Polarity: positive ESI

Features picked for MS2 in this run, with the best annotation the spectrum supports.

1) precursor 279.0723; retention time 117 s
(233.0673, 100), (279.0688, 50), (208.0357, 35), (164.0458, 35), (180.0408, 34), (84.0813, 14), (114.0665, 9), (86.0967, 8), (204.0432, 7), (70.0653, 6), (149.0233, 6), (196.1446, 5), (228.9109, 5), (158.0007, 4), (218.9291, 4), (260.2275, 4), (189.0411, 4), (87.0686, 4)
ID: Unknown.

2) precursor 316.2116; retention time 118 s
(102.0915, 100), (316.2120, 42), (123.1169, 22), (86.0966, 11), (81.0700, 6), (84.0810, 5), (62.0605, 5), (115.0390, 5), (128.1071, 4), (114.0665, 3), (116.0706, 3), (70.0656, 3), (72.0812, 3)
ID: Ion C16H30NO5+, likely [M+H]+ of C16H29NO5; structure open. Likely class: Fatty Acyls. (p = 0.97).
Fragment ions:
62.0605: C2H8NO+
81.0700: C6H9+
84.0810: C5H10N+
86.0966: C5H12N+
102.0915: C5H12NO+
115.0390: C5H7O3+
123.1169: C9H15+ (loss of C7H15NO5)
316.2120: C16H30NO5+ precursor
Possible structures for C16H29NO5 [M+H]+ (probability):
10% COC(=O)CCC(=O)OCCN1C(C)(C)CC(O)CC1(C)C
4% CC1(C)CC(OC(=O)CCCC(=O)O)CC(C)(C)N1CCO (in silico)
4% COC(=O)CCC(=O)OC1CC(C)(C)N(CCO)C(C)(C)C1 (in silico)
82% other

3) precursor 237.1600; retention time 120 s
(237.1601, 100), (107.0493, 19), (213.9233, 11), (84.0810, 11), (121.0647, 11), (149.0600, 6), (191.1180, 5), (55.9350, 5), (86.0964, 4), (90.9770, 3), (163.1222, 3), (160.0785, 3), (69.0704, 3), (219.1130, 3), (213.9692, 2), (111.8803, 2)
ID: Ion formula C13H21N2O2+; adduct and structure open. (p = 0.94).
Fragment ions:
69.0704: C5H9+ (loss of C8H12N2O2)
84.0810: C5H10N+ (loss of C8H11NO2)
86.0964: C5H12N+ (loss of C8H9NO2)
107.0493: C7H7O+ (loss of C6H14N2O)
121.0647: C8H9O+ (loss of C5H12N2O)
149.0600: C9H9O2+ (loss of C4H12N2)
163.1222: C10H15N2+ (loss of C3H6O2)
191.1180: C11H15N2O+ (loss of C2H6O)
237.1601: C13H21N2O2+ precursor

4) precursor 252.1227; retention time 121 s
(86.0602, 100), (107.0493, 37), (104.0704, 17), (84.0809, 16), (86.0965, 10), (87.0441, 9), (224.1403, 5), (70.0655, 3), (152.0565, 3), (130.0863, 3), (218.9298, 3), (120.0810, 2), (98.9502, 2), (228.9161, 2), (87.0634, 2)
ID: Ion C13H18NO4+, likely [M+H]+ of C13H17NO4; structure open. Likely class: Carboxylic acids and derivatives. (p = 0.95).
Fragment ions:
84.0809: C5H10N+ (loss of C8H8O4)
86.0602: C4H8NO+ (loss of C9H10O3)
86.0965: C5H12N+ (loss of C8H6O4)
87.0441: C4H7O2+ (loss of C9H11NO2)
104.0704: C4H10NO2+ (loss of C9H8O2)
107.0493: C7H7O+ (loss of C6H11NO3)
Possible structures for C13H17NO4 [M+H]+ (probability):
21% O=C(O)CCCNC(=O)CCc1ccc(O)cc1 (in silico)
79% other

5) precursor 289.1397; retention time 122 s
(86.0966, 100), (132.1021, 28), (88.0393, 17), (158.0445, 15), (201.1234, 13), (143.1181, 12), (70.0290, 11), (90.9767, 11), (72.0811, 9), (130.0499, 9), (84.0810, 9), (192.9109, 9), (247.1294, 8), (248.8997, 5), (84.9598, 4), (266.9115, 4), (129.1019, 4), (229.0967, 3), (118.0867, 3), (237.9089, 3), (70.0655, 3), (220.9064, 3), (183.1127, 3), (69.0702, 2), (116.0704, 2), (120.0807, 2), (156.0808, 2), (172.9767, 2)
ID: Ion C12H21N2O6+, likely [M+H]+ of C12H20N2O6; structure open. Likely class: Carboxylic acids and derivatives. (p = 0.96).
Fragment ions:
70.0290: C3H4NO+
72.0811: C4H10N+
84.0810: C5H10N+
86.0966: C5H12N+
88.0393: C3H6NO2+
130.0499: C5H8NO3+ (loss of C7H13NO3)
132.1021: C6H14NO2+ (loss of C6H7NO4)
143.1181: C7H15N2O+ (loss of C5H6O5)
158.0445: C6H8NO4+ (loss of C6H13NO2)
201.1234: C9H17N2O3+ (loss of C3H4O3)
247.1294: C10H19N2O5+ (loss of C2H2O)

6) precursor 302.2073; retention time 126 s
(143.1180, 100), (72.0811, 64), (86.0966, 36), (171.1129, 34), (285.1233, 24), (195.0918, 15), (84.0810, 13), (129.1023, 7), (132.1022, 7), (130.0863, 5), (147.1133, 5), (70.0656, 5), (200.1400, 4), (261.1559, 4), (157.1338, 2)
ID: Ion C14H28N3O4+, likely [M+H]+ of C14H27N3O4; structure open. (p = 0.97).
Fragment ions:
70.0656: C4H8N+
72.0811: C4H10N+
84.0810: C5H10N+
86.0966: C5H12N+
129.1023: C6H13N2O+ (loss of C8H15NO3)
130.0863: C6H12NO2+ (loss of C8H16N2O2)
132.1022: C6H14NO2+ (loss of C8H14N2O2)
143.1180: C7H15N2O+ (loss of C7H13NO3)
147.1133: C6H15N2O2+ (loss of C8H13NO2)
171.1129: C8H15N2O2+ (loss of C6H13NO2)
Possible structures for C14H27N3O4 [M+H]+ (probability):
17% Ala-Val-Ile, CCC(C)C(NC(=O)C(NC(=O)C(C)N)C(C)C)C(=O)O
12% Ala-Val-Leu, CC(C)CC(NC(=O)C(NC(=O)C(C)N)C(C)C)C(=O)O
71% other

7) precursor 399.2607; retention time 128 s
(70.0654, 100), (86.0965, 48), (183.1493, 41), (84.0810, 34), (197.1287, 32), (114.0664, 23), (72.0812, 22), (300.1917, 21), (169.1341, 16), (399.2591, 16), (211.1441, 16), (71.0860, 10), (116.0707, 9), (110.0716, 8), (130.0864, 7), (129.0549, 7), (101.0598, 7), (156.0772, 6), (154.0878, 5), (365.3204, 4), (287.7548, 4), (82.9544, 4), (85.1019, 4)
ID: Ion C19H35N4O5+, likely [M+H]+ of C19H34N4O5; structure open. Likely class: Polypeptides. (p = 0.96).
Fragment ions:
70.0654: C4H8N+
71.0860: C5H11+
72.0812: C4H10N+
84.0810: C5H10N+
86.0965: C5H12N+
101.0598: C5H9O2+
110.0716: C5H8N3+
114.0664: C4H8N3O+
116.0707: C5H10NO2+
129.0549: C6H9O3+
130.0864: C6H12NO2+
156.0772: C6H10N3O2+
169.1341: C9H17N2O+
183.1493: C10H19N2O+
197.1287: C10H17N2O2+
211.1441: C11H19N2O2+ (loss of C8H16N2O3)
300.1917: C14H26N3O4+ (loss of C5H9NO)
399.2591: C19H35N4O5+ precursor

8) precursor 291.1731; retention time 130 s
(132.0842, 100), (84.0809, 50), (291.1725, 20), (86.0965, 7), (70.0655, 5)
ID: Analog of Met-Leu (CSCCC(N)C(=O)NC(CC(C)C)C(=O)O); mass difference +28.0313, +C2H4. That gives C13H26N2O3S ([M+H]+). The link is tentative.
Fragment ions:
70.0655: C4H8N+
84.0809: C5H10N+
86.0965: C5H12N+
132.0842: C6H14NS+ (loss of C7H13NO3)
291.1725: C13H27N2O3S+ precursor

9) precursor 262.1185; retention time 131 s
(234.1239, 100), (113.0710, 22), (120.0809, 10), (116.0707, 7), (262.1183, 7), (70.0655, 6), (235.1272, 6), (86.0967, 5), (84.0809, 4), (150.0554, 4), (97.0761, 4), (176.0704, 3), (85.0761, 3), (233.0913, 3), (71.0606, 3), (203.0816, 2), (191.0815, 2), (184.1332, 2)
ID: Best ion formula, uncertain: C13H16N3O3+. (p = 0.66).
Fragment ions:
70.0655: C4H8N+ (loss of C9H8N2O3)
84.0809: C5H10N+ (loss of C8H6N2O3)
86.0967: C5H12N+ (loss of C8H4N2O3)
113.0710: C5H9N2O+ (loss of C8H7NO2)
116.0707: C5H10NO2+ (loss of C8H6N2O)
120.0809: C8H10N+ (loss of C5H6N2O3)
234.1239: C12H16N3O2+ (loss of CO)
262.1183: C13H16N3O3+ precursor

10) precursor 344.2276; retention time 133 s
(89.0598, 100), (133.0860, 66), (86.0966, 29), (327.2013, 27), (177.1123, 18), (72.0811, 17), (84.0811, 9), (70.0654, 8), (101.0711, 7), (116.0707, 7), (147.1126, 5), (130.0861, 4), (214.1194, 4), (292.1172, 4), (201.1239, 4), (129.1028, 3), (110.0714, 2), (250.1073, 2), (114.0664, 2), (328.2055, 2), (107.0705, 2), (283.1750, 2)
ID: Ion formula C14H34NO8+; adduct and structure open. Likely class: Organooxygen compounds. (p = 1.00).
Fragment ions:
89.0598: C4H9O2+
133.0860: C6H13O3+
177.1123: C8H17O4+ (loss of C6H17NO4)
327.2013: C14H31O8+ (loss of NH3)

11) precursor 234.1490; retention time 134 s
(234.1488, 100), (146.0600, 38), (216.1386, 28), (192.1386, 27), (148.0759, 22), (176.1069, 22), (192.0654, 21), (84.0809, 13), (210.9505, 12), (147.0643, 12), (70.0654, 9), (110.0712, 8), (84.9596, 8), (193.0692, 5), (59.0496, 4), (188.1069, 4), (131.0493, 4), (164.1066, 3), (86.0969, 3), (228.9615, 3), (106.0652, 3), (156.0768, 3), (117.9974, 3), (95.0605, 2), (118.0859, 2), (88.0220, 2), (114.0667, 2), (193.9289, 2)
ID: Ion formula C14H20NO2+; adduct and structure open. (p = 0.97).
Fragment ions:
59.0496: C3H7O+ (loss of C11H13NO)
70.0654: C4H8N+ (loss of C10H12O2)
84.0809: C5H10N+ (loss of C9H10O2)
86.0969: C5H12N+ (loss of C9H8O2)
106.0652: C7H8N+ (loss of C7H12O2)
118.0859: C5H12NO2+ (loss of C9H8)
131.0493: C9H7O+ (loss of C5H13NO)
146.0600: C9H8NO+ (loss of C5H12O)
148.0759: C9H10NO+ (loss of C5H10O)
164.1066: C10H14NO+ (loss of C4H6O)
176.1069: C11H14NO+ (loss of C3H6O)
188.1069: C12H14NO+ (loss of C2H6O)
192.1386: C12H18NO+ (loss of C2H2O)
216.1386: C14H18NO+ (loss of H2O)
234.1488: C14H20NO2+ precursor

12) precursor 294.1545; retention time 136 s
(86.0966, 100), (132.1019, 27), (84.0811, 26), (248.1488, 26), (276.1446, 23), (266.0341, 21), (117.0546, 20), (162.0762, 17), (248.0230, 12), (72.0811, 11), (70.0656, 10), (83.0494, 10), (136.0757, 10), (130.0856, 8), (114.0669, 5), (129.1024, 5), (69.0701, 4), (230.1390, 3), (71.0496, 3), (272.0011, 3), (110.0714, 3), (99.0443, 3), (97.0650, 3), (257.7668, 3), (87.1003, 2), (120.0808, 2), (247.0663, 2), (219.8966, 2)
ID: Ion C12H24NO7+, likely [M+H]+ of C12H23NO7; structure open. Likely class: Carboxylic acids and derivatives. (p = 0.99).
Fragment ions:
69.0701: C5H9+
70.0656: C4H8N+
72.0811: C4H10N+
83.0494: C5H7O+
84.0811: C5H10N+
86.0966: C5H12N+
117.0546: C5H9O3+ (loss of C7H15NO4)
130.0856: C6H12NO2+ (loss of C6H12O5)
132.1019: C6H14NO2+ (loss of C6H10O5)
136.0757: C8H10NO+ (loss of C4H14O6)
162.0762: C6H12NO4+ (loss of C6H12O3)
248.1488: C11H22NO5+ (loss of CH2O2)
276.1446: C12H22NO6+ (loss of H2O)

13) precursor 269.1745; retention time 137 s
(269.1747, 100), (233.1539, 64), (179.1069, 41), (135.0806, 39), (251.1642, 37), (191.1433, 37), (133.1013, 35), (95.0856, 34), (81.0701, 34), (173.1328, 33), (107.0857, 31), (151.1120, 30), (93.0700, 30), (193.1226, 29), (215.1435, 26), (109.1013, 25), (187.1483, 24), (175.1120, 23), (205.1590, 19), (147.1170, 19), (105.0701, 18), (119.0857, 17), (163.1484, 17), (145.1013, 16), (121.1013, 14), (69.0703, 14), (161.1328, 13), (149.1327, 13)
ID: Ion formula C15H25O4+; adduct and structure open. (p = 1.00).
Fragment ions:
69.0703: C5H9+
81.0701: C6H9+ (loss of C9H16O4)
93.0700: C7H9+ (loss of C8H16O4)
95.0856: C7H11+ (loss of C8H14O4)
105.0701: C8H9+ (loss of C7H16O4)
107.0857: C8H11+ (loss of C7H14O4)
109.1013: C8H13+ (loss of C7H12O4)
119.0857: C9H11+ (loss of C6H14O4)
121.1013: C9H13+ (loss of C6H12O4)
133.1013: C10H13+ (loss of C5H12O4)
135.0806: C9H11O+ (loss of C6H14O3)
145.1013: C11H13+ (loss of C4H12O4)
147.1170: C11H15+ (loss of C4H10O4)
149.1327: C11H17+ (loss of C4H8O4)
151.1120: C10H15O+ (loss of C5H10O3)
161.1328: C12H17+ (loss of C3H8O4)
163.1484: C12H19+ (loss of C3H6O4)
173.1328: C13H17+ (loss of C2H8O4)
175.1120: C12H15O+ (loss of C3H10O3)
179.1069: C11H15O2+ (loss of C4H10O2)
187.1483: C14H19+ (loss of CH6O4)
191.1433: C13H19O+ (loss of C2H6O3)
193.1226: C12H17O2+ (loss of C3H8O2)
205.1590: C14H21O+ (loss of CH2O2 + H2O)
215.1435: C15H19O+ (loss of 3 H2O)
233.1539: C15H21O2+ (loss of 2 H2O)
251.1642: C15H23O3+ (loss of H2O)
269.1747: C15H25O4+ precursor

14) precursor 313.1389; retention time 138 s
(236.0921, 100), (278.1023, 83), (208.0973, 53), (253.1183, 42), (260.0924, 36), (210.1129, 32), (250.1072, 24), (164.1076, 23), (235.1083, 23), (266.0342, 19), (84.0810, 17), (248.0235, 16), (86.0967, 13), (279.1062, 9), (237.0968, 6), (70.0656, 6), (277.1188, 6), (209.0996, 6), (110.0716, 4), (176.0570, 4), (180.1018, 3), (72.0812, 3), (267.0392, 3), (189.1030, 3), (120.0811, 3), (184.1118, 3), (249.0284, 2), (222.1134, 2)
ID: Ion formula C14H21N2O6+; adduct and structure open. Likely class: Carboxylic acids and derivatives. (p = 0.99).
Fragment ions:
70.0656: C4H8N+
84.0810: C5H10N+
86.0967: C5H12N+
164.1076: C10H14NO+ (loss of C4H7NO5)
208.0973: C11H14NO3+ (loss of C3H7NO3)
210.1129: C11H16NO3+ (loss of C3H5NO3)
235.1083: C12H15N2O3+ (loss of C2H6O3)
236.0921: C12H14NO4+ (loss of C2H7NO2)
250.1072: C13H16NO4+ (loss of CH5NO2)
253.1183: C12H17N2O4+ (loss of C2H4O2)
260.0924: C14H14NO4+ (loss of 2 H2O + NH3)
277.1188: C14H17N2O4+ (loss of 2 H2O)
278.1023: C14H16NO5+ (loss of H2O + NH3)

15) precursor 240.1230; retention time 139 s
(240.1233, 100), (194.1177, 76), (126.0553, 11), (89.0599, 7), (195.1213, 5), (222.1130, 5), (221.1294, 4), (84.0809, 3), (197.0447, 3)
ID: Ion C12H18NO4+, likely [M+H]+ of C12H17NO4; structure open. Likely class: Carboxylic acids and derivatives. (p = 0.98).
Fragment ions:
84.0809: C5H10N+ (loss of C7H8O4)
89.0599: C4H9O2+ (loss of C8H9NO2)
126.0553: C6H8NO2+ (loss of C6H10O2)
194.1177: C11H16NO2+ (loss of CH2O2)
222.1130: C12H16NO3+ (loss of H2O)
240.1233: C12H18NO4+ precursor

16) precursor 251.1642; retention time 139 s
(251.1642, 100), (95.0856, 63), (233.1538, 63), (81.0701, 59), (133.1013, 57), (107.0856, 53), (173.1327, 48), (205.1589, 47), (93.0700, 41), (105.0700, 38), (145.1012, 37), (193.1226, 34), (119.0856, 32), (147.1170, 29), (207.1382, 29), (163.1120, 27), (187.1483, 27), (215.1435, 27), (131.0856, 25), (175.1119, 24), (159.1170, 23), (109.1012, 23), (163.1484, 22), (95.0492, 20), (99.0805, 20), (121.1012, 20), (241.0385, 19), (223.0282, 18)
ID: Ion formula C15H23O3+; adduct and structure open. (p = 1.00).
Fragment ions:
81.0701: C6H9+ (loss of C9H14O3)
93.0700: C7H9+ (loss of C8H14O3)
95.0492: C6H7O+ (loss of C9H16O2)
95.0856: C7H11+ (loss of C8H12O3)
99.0805: C6H11O+ (loss of C9H12O2)
105.0700: C8H9+ (loss of C7H14O3)
107.0856: C8H11+ (loss of C7H12O3)
109.1012: C8H13+ (loss of C7H10O3)
119.0856: C9H11+ (loss of C6H12O3)
121.1012: C9H13+ (loss of C6H10O3)
131.0856: C10H11+ (loss of C5H12O3)
133.1013: C10H13+ (loss of C5H10O3)
145.1012: C11H13+ (loss of C4H10O3)
147.1170: C11H15+ (loss of C4H8O3)
159.1170: C12H15+ (loss of C3H8O3)
163.1120: C11H15O+ (loss of C4H8O2)
163.1484: C12H19+ (loss of C3H4O3)
173.1327: C13H17+ (loss of C2H6O3)
175.1119: C12H15O+ (loss of C3H8O2)
187.1483: C14H19+ (loss of CH2O2 + H2O)
193.1226: C12H17O2+ (loss of C3H6O)
205.1589: C14H21O+ (loss of CH2O2)
207.1382: C13H19O2+ (loss of C2H4O)
215.1435: C15H19O+ (loss of 2 H2O)
233.1538: C15H21O2+ (loss of H2O)
251.1642: C15H23O3+ precursor

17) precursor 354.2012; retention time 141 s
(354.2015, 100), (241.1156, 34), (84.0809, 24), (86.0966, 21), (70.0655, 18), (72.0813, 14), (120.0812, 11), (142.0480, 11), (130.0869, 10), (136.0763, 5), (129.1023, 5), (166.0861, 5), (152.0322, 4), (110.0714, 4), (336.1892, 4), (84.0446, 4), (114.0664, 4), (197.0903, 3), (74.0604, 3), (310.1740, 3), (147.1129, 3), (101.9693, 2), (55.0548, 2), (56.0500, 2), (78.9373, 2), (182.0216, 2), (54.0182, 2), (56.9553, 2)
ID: Ion C15H29N3NaO5+, likely [M+Na]+ of C15H29N3O5; structure open. (p = 0.91).
Fragment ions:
55.0548: C4H7+
56.0500: C3H6N+
70.0655: C4H8N+
72.0813: C4H10N+
74.0604: C3H8NO+
84.0446: C4H6NO+
84.0809: C5H10N+
86.0966: C5H12N+
110.0714: C5H8N3+
114.0664: C4H8N3O+
120.0812: C8H10N+
129.1023: C6H13N2O+
130.0869: C6H12NO2+
136.0763: C8H10NO+
142.0480: C4H9NNaO3+
147.1129: C6H15N2O2+
152.0322: C5H7NNaO3+
166.0861: C9H12NO2+ (loss of C6H17N2NaO3)
197.0903: C7H14N2NaO3+ (loss of C8H15NO2)
241.1156: C9H18N2NaO4+ (loss of C6H11NO)
310.1740: C13H25N3NaO4+ (loss of C2H4O)
336.1892: C15H27N3NaO4+ (loss of H2O)
354.2015: C15H29N3NaO5+ precursor

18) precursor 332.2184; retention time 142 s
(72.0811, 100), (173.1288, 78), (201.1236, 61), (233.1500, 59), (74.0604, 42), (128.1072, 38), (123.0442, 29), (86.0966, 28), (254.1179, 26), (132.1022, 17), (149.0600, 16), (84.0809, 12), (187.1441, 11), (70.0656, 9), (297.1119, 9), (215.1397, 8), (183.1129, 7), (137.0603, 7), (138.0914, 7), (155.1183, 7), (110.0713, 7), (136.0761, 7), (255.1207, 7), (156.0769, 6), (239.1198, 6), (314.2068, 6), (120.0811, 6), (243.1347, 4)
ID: Ion C15H30N3O5+, likely [M+H]+ of C15H29N3O5; structure open. Likely class: Polypeptides. (p = 0.98).
Fragment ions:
70.0656: C4H8N+
72.0811: C4H10N+
74.0604: C3H8NO+
84.0809: C5H10N+
86.0966: C5H12N+
110.0713: C5H8N3+
120.0811: C8H10N+
123.0442: C7H7O2+
128.1072: C7H14NO+
132.1022: C6H14NO2+
136.0761: C8H10NO+ (loss of C7H20N2O4)
137.0603: C8H9O2+ (loss of C7H21N3O3)
138.0914: C8H12NO+ (loss of C7H18N2O4)
149.0600: C9H9O2+ (loss of C6H21N3O3)
155.1183: C8H15N2O+ (loss of C7H15NO4)
156.0769: C6H10N3O2+ (loss of C9H20O3)
173.1288: C8H17N2O2+ (loss of C7H13NO3)
183.1129: C9H15N2O2+ (loss of C6H15NO3)
187.1441: C9H19N2O2+ (loss of C6H11NO3)
201.1236: C9H17N2O3+ (loss of C6H13NO2)
215.1397: C10H19N2O3+ (loss of C5H11NO2)
233.1500: C10H21N2O4+ (loss of C5H9NO)
314.2068: C15H28N3O4+ (loss of H2O)
Possible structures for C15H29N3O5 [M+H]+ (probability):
13% Val-Thr-Leu, CC(C)CC(NC(=O)C(NC(=O)C(N)C(C)C)C(C)O)C(=O)O
5% Val-Thr-Ile, CCC(C)C(NC(=O)C(NC(=O)C(N)C(C)C)C(C)O)C(=O)O
82% other

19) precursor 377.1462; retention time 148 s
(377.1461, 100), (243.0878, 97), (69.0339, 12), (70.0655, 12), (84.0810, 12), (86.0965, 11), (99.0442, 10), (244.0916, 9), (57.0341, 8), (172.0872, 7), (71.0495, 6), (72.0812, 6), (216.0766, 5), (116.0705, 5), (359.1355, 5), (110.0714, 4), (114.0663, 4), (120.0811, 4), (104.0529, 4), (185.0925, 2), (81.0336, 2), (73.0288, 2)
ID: [M+H]+ of C17H20N4O6. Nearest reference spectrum Riboflavin, Cc1cc2nc3c(=O)[nH]c(=O)nc-3n(CC(O)C(O)C(O)CO)c2cc1C; the fit is partial, so an isomer is as likely.
Fragment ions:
57.0341: C3H5O+
69.0339: C4H5O+
71.0495: C4H7O+
73.0288: C3H5O2+
81.0336: C5H5O+
99.0442: C5H7O2+
172.0872: C10H10N3+
216.0766: C11H10N3O2+ (loss of C6H11NO4)
359.1355: C17H19N4O5+ (loss of H2O)
377.1461: C17H21N4O6+ precursor

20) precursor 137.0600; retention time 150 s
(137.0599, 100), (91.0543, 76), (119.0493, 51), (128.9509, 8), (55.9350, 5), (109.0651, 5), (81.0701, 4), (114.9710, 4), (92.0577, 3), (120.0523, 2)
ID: [M+H]+, C8H8O2, O=C(O)Cc1ccccc1, Phenylacetic acid [level 2].
Fragment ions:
81.0701: C6H9+ (loss of C2O2)
91.0543: C7H7+ benzyl/tropylium
109.0651: C7H9O+ (loss of CO)
119.0493: C8H7O+ (loss of H2O)
137.0599: C8H9O2+ precursor

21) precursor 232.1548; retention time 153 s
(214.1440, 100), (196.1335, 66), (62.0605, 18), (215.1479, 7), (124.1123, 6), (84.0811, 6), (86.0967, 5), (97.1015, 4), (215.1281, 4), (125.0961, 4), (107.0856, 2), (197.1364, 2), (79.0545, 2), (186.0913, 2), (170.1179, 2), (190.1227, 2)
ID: Ion formula C11H22NO4+; adduct and structure open. Likely class: Hydroxy acids and derivatives. (p = 1.00).
Fragment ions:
62.0605: C2H8NO+ (loss of C9H14O3)
84.0811: C5H10N+ (loss of C6H12O4)
86.0967: C5H12N+ (loss of C6H10O4)
97.1015: C7H13+ (loss of C4H9NO4)
124.1123: C8H14N+ (loss of C3H8O4)
196.1335: C11H18NO2+ (loss of 2 H2O)
214.1440: C11H20NO3+ (loss of H2O)
215.1281: C11H19O4+ (loss of NH3)

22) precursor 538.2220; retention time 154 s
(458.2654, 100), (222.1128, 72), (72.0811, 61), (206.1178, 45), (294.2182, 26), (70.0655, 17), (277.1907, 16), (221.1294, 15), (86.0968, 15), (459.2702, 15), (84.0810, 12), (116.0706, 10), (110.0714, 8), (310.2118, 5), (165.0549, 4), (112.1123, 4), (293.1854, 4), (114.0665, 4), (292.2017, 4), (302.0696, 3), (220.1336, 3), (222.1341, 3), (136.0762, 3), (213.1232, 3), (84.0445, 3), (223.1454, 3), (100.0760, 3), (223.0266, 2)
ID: Ion C25H36N3O8S+, likely [M+H]+ of C25H35N3O8S; structure open. (p = 0.93).
Fragment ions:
70.0655: C4H8N+
72.0811: C4H10N+
84.0810: C5H10N+
86.0968: C5H12N+
110.0714: C5H8N3+
116.0706: C5H10NO2+
206.1178: C12H16NO2+
221.1294: C12H17N2O2+
222.1128: C12H16NO3+
277.1907: C16H25N2O2+
294.2182: C16H28N3O2+
310.2118: C16H28N3O3+
458.2654: C25H36N3O5+ (loss of SO3)
